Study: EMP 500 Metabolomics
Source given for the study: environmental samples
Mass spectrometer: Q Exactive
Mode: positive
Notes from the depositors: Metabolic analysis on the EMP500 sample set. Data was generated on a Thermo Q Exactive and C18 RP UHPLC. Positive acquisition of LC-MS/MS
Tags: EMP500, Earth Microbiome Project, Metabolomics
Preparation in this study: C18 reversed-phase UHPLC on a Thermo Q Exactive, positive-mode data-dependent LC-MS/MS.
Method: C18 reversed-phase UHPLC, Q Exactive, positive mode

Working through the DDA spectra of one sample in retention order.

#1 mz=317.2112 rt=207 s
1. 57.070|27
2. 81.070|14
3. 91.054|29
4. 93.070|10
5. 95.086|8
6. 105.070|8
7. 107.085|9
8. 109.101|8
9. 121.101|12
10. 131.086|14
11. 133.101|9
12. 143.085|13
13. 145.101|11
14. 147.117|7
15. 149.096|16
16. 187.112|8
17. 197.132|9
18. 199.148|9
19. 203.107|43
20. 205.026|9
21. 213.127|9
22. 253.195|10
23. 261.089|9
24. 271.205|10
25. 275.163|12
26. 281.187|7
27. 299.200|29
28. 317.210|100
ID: Ion formula C20H29O3+; adduct and structure open. (p = 1.00).
Annotated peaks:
  57.070 = C4H9+
  81.070 = C6H9+
  91.054 = C7H7+
  93.070 = C7H9+
  95.086 = C7H11+
  105.070 = C8H9+
  107.085 = C8H11+
  109.101 = C8H13+
  121.101 = C9H13+
  131.086 = C10H11+
  133.101 = C10H13+
  143.085 = C11H11+
  145.101 = C11H13+
  147.117 = C11H15+
  149.096 = C10H13O+
  187.112 = C13H15O+
  197.132 = C15H17+
  199.148 = C15H19+
  203.107 = C13H15O2+
  213.127 = C15H17O+
  253.195 = C19H25+ (CH2O2 + H2O lost)
  271.205 = C19H27O+ (CH2O2 lost)
  299.200 = C20H27O2+ (H2O lost)
  317.210 = C20H29O3+ precursor
Possible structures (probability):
  CC(C)(O)c1ccc2c(c1)CCC1C(C)(C(=O)O)CCCC21C as [M+H]+: 0.20
  CC(C)c1ccc2c(c1)C(O)CC1C(C)(C(=O)O)CCCC21C as [M+H]+: 0.07
  15,18-Dihydroxyabieta-8,11,13-trien-7-one, CC(C)(O)c1ccc2c(c1)C(=O)CC1C(C)(CO)CCCC21C as [M+H]+: 0.06
  CC1(C(=O)O)CCCC2(C)C1CCC13CC(CCC21)C1(CO)OC31 as [M+H-H2O]+: 0.05
  none of these: 0.62

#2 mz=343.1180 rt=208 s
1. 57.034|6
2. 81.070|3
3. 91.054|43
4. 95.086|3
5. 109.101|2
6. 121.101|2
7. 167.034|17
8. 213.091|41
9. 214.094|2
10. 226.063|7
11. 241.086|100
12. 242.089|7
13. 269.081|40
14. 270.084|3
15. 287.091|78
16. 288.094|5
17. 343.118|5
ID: Likely formula C19H18O6 ([M+H]+, ion C19H19O6+). Likely class: Flavonoids. (p = 0.98).
Annotated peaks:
  57.034 = C3H5O+
  91.054 = C7H7+
  167.034 = C8H7O4+
  213.091 = C14H13O2+
  241.086 = C15H13O3+
  269.081 = C16H13O4+ (C3H6O2 lost)
  287.091 = C16H15O5+ (C3H4O lost)
  343.118 = C19H19O6+ precursor
Possible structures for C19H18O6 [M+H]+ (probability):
  CCC(=O)OC1C(=O)c2c(O)cc(OC)cc2OC1c1ccccc1 (in silico): 0.23
  none of these: 0.77

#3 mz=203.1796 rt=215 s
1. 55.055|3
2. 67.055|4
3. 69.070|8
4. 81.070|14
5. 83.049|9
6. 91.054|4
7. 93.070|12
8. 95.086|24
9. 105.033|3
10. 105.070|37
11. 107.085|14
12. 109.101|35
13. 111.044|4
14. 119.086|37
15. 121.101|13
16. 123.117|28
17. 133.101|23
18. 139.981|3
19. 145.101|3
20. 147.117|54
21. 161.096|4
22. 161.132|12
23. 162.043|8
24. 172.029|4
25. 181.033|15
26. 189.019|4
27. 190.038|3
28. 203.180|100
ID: Ion formula C15H23+; adduct and structure open. (p = 1.00).
Annotated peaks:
  55.055 = C4H7+
  67.055 = C5H7+
  69.070 = C5H9+
  81.070 = C6H9+
  91.054 = C7H7+
  93.070 = C7H9+
  95.086 = C7H11+
  105.070 = C8H9+ (C7H14 lost)
  107.085 = C8H11+ (C7H12 lost)
  109.101 = C8H13+ (C7H10 lost)
  119.086 = C9H11+ (C6H12 lost)
  121.101 = C9H13+ (C6H10 lost)
  123.117 = C9H15+ (C6H8 lost)
  133.101 = C10H13+ (C5H10 lost)
  145.101 = C11H13+ (C4H10 lost)
  147.117 = C11H15+ (C4H8 lost)
  161.132 = C12H17+ (C3H6 lost)
  203.180 = C15H23+ precursor

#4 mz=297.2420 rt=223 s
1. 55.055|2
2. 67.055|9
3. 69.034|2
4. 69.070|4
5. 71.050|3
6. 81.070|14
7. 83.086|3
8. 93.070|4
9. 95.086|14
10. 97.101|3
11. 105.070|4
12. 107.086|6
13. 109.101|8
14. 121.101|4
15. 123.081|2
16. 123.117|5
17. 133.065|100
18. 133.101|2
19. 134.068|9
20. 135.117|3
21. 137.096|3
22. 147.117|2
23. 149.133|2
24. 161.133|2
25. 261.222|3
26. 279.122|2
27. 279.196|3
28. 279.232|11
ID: Ion formula C18H33O3+; adduct and structure open. (p = 1.00).
Annotated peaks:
  67.055 = C5H7+
  81.070 = C6H9+
  93.070 = C7H9+
  95.086 = C7H11+
  105.070 = C8H9+
  107.086 = C8H11+
  109.101 = C8H13+
  121.101 = C9H13+
  123.117 = C9H15+
  133.065 = C9H9O+
  279.232 = C18H31O2+ (H2O lost)

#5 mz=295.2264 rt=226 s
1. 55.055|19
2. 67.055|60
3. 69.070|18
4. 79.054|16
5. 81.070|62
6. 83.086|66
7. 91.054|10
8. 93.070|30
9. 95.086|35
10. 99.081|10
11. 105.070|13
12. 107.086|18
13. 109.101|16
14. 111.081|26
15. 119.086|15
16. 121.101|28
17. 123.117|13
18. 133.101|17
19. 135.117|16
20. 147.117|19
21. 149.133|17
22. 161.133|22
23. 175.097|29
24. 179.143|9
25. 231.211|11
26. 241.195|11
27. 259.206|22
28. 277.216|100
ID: Ion formula C18H31O3+; adduct and structure open. (p = 1.00).
Annotated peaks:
  55.055 = C4H7+
  67.055 = C5H7+
  69.070 = C5H9+
  79.054 = C6H7+
  81.070 = C6H9+
  83.086 = C6H11+
  91.054 = C7H7+
  93.070 = C7H9+
  95.086 = C7H11+
  99.081 = C6H11O+
  105.070 = C8H9+
  107.086 = C8H11+
  109.101 = C8H13+
  111.081 = C7H11O+
  119.086 = C9H11+
  121.101 = C9H13+
  123.117 = C9H15+
  133.101 = C10H13+
  135.117 = C10H15+
  147.117 = C11H15+
  149.133 = C11H17+
  161.133 = C12H17+
  179.143 = C12H19O+
  231.211 = C17H27+ (CH2O2 + H2O lost)
  241.195 = C18H25+ (3 H2O lost)
  259.206 = C18H27O+ (2 H2O lost)
  277.216 = C18H29O2+ (H2O lost)

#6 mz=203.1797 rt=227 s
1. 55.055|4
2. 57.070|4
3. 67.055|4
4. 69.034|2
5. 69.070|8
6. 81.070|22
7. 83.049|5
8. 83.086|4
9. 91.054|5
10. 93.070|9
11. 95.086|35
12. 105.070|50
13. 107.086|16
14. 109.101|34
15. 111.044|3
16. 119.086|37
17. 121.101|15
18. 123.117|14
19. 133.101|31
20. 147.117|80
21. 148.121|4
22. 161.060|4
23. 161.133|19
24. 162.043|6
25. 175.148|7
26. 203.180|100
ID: Ion formula C15H23+; adduct and structure open. (p = 1.00).
Annotated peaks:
  55.055 = C4H7+
  57.070 = C4H9+
  67.055 = C5H7+
  69.070 = C5H9+
  81.070 = C6H9+
  83.086 = C6H11+
  91.054 = C7H7+
  93.070 = C7H9+
  95.086 = C7H11+
  105.070 = C8H9+ (C7H14 lost)
  107.086 = C8H11+ (C7H12 lost)
  109.101 = C8H13+ (C7H10 lost)
  119.086 = C9H11+ (C6H12 lost)
  121.101 = C9H13+ (C6H10 lost)
  123.117 = C9H15+ (C6H8 lost)
  133.101 = C10H13+ (C5H10 lost)
  147.117 = C11H15+ (C4H8 lost)
  161.133 = C12H17+ (C3H6 lost)
  175.148 = C13H19+ (C2H4 lost)
  203.180 = C15H23+ precursor

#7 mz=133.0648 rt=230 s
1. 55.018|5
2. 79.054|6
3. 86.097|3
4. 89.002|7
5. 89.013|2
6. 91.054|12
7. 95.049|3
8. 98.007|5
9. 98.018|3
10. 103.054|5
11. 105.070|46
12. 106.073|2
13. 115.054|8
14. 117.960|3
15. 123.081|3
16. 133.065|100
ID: Ion formula C9H9O+; adduct and structure open. (p = 1.00).
Annotated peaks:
  55.018 = C3H3O+ (C6H6 lost)
  79.054 = C6H7+ (C3H2O lost)
  91.054 = C7H7+ (C2H2O lost)
  95.049 = C6H7O+ (C3H2 lost)
  103.054 = C8H7+ (CH2O lost)
  105.070 = C8H9+ (CO lost)
  115.054 = C9H7+ (H2O lost)
  133.065 = C9H9O+ precursor

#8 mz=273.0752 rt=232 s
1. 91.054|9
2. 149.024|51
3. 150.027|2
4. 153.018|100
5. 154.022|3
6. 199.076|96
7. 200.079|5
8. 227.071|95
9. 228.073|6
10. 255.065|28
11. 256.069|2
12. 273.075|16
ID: Ion formula C15H13O5+; adduct and structure open. Likely class: Flavonoids. (p = 1.00).
Annotated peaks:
  91.054 = C7H7+
  149.024 = C8H5O3+
  153.018 = C7H5O4+
  199.076 = C13H11O2+ (C2H2O3 lost)
  227.071 = C14H11O3+ (CH2O2 lost)
  255.065 = C15H11O4+ (H2O lost)
  273.075 = C15H13O5+ precursor
